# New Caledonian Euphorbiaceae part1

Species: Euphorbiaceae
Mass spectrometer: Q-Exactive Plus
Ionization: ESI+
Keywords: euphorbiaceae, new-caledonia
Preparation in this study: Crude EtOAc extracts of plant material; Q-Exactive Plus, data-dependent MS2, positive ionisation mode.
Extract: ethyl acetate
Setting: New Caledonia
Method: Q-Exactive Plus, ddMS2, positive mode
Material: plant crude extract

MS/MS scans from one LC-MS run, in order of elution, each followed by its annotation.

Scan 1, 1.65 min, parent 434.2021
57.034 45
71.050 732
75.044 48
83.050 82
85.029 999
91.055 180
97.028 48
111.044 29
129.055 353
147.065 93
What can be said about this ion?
[M+NH4]+ of C19H28O10. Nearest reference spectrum hydrangeifolin I, CC1OC(OCC2OC(OCc3ccccc3)C(O)C(O)C2O)C(O)C(O)C1O; the fit is partial, so an isomer is as likely. Class: Organic oxygen compounds / Organooxygen compounds.
Fragment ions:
  71.050 C4H7O+
  85.029 C4H5O2+
  91.055 C7H7+
  97.028 C5H5O2+
  129.055 C6H9O3+
  147.065 C6H11O4+

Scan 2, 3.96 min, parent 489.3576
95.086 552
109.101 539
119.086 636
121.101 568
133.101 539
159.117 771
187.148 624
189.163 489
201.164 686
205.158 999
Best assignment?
C30H48O5, [M+H]+: arjunic acid or an isomer (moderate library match). CC1(C)C(O)C(O)CC2(C)C1CCC1(C)C2CC=C2C3C(O)C(C)(C)CCC3(C(=O)O)CCC21C. Compound class: Lipids and lipid-like molecules > Prenol lipids.
Fragment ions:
  95.086 C7H11+
  109.101 C8H13+
  119.086 C9H11+
  187.148 C14H19+
  189.163 C14H21+
  201.164 C15H21+
  205.158 C14H21O+

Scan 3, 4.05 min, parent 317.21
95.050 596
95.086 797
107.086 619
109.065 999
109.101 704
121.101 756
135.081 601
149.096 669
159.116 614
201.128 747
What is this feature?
Formula only (level 4): C20H28O3, [M+H]+.
Fragment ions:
  95.050 C6H7O+
  95.086 C7H11+
  107.086 C8H11+
  109.065 C7H9O+
  109.101 C8H13+
  135.081 C9H11O+ (C11H18O2 lost)
  149.096 C10H13O+ (C10H16O2 lost)
  201.128 C14H17O+ (C6H12O2 lost)

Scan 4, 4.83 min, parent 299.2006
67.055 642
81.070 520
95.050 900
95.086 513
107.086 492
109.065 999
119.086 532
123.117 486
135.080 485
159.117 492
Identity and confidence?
C20H26O2, [M+H]+: norethindrone or an isomer (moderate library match). C12(C)CCC3C4CCC(=O)CC4=CCC3C1CCC2(O)C#C Could also be C#CC1(O)CCC2C3CCC4=CC(=O)CCC4C3CCC21C.
Fragment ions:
  67.055 C5H7+
  81.070 C6H9+
  95.086 C7H11+
  107.086 C8H11+ (C12H16O2 lost)
  109.065 C7H9O+ (C13H18O lost)
  119.086 C9H11+ (C11H16O2 lost)
  135.080 C9H11O+ (C11H16O lost)

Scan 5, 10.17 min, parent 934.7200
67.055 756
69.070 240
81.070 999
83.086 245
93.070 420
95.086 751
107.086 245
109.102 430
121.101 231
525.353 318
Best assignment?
Precursor ion composition C51H100NO13+; no structure assigned.
Fragment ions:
  67.055 C5H7+
  69.070 C5H9+
  81.070 C6H9+
  83.086 C6H11+
  93.070 C7H9+
  95.086 C7H11+
  107.086 C8H11+
  109.102 C8H13+
